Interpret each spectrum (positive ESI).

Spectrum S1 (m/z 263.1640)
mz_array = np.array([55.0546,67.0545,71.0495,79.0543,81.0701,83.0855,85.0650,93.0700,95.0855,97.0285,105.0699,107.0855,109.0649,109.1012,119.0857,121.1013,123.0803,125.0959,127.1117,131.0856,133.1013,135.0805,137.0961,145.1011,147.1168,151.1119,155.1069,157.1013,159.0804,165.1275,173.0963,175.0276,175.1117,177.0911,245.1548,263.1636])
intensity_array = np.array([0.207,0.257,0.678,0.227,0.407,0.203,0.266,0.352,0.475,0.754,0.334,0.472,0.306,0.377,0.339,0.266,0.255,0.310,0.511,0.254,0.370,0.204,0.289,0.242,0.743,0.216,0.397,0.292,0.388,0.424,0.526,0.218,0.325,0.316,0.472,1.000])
ion = ["C4H7+","C5H7+ loss of C11H16O3","C4H7O+ loss of C12H16O2","C6H7+ loss of C10H16O3","C6H9+ loss of C10H14O3","C6H11+ loss of C10H12O3","C5H9O+ loss of C11H14O2","C7H9+ loss of C9H14O3","C7H11+ loss of C9H12O3","C5H5O2+ loss of C11H18O","C8H9+ loss of C8H14O3","C8H11+ loss of C8H12O3","C7H9O+ loss of C9H14O2","C8H13+ loss of C8H10O3","C9H11+ loss of C7H12O3","","C8H11O+ loss of C8H12O2","C8H13O+ loss of C8H10O2","C8H15O+ loss of C8H8O2","C10H11+ loss of C6H12O3","C10H13+ loss of C6H10O3","C9H11O+ loss of C7H12O2","C9H13O+ loss of C7H10O2","C11H13+ loss of C5H10O3","C11H15+ loss of C5H8O3","C10H15O+ loss of C6H8O2","C9H15O2+ loss of C7H8O","C12H13+ loss of C4H10O3","C11H11O+ loss of C5H12O2","C11H17O+ loss of C5H6O2","C12H13O+ loss of C4H10O2","","C12H15O+ loss of C4H8O2","C11H13O2+ loss of C5H10O","C16H21O2+ loss of H2O","C16H23O3+ precursor"]
Interpretation: Composition C16H23O3+; not identified further. Estimated probability 1.00. tR 2.8 min.

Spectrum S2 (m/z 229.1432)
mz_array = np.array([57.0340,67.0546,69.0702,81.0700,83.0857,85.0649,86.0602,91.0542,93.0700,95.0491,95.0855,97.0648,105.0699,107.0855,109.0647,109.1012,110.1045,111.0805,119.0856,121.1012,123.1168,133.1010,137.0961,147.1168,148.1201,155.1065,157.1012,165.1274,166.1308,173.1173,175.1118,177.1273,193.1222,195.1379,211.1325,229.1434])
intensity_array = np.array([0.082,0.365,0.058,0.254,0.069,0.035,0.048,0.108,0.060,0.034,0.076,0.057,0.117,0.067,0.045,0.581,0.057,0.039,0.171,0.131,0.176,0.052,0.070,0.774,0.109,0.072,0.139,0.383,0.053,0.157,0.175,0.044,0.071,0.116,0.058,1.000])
ion = ["C3H5O+ loss of C9H16O3","C5H7+ loss of C7H14O4","C5H9+ loss of C7H12O4","C6H9+ loss of C6H12O4","C6H11+ loss of C6H10O4","C5H9O+ loss of C7H12O3","","C7H7+ loss of C5H14O4","C7H9+ loss of C5H12O4","C6H7O+ loss of C6H14O3","C7H11+ loss of C5H10O4","C6H9O+ loss of C6H12O3","C8H9+ loss of C4H12O4","C8H11+ loss of C4H10O4","C7H9O+ loss of C5H12O3","C8H13+ loss of C4H8O4","","","C9H11+ loss of C3H10O4","","C9H15+ loss of C3H6O4","C10H13+ loss of C2H8O4","","C11H15+ loss of CH6O4","","","C12H13+ loss of H8O4","C11H17O+ loss of CH2O2 + H2O","","","C12H15O+ loss of 3 H2O","","C12H17O2+ loss of 2 H2O","","","C12H21O4+ precursor"]
Interpretation: C12H20O4, [M+H]+: FA 12:2;O2 or an isomer (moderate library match). tR 2.8 min.

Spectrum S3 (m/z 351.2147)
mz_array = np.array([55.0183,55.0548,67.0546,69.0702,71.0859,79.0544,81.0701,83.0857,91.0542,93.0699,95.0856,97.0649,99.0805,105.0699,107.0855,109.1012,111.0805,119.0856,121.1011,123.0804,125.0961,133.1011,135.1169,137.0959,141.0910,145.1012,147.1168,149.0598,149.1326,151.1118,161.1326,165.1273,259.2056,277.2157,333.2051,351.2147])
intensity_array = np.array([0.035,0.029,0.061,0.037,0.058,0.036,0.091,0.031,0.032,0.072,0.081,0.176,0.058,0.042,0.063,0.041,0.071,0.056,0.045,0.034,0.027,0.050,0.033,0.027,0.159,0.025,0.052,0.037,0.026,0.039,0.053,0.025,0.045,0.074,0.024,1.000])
ion = ["C3H3O+","C4H7+","C5H7+","C5H9+","","C6H7+","C6H9+","C6H11+","C7H7+","C7H9+","C7H11+","C6H9O+","","C8H9+","C8H11+","C8H13+","C7H11O+","C9H11+","","C8H11O+","C8H13O+","C10H13+","C10H15+","C9H13O+","C8H13O2+","C11H13+","C11H15+","C9H9O2+","","C10H15O+","","","","","C20H29O4+ loss of H2O","C20H31O5+ precursor"]
Interpretation: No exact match. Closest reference: FA 18:3;O2 ([M+H-H2O]+ 293.2111), shifted by +58.0055 (+C2H2O2). Ion formula C20H31O5+. The formula is firmer than the structure. tR 2.8 min.

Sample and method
Organism or sample type: Homo sapiens
Instrument: Q Exactive
Material: arm skin swab
Extract: ethanol-water (9:1)
Method: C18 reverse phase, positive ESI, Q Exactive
Time: day 7
MassIVE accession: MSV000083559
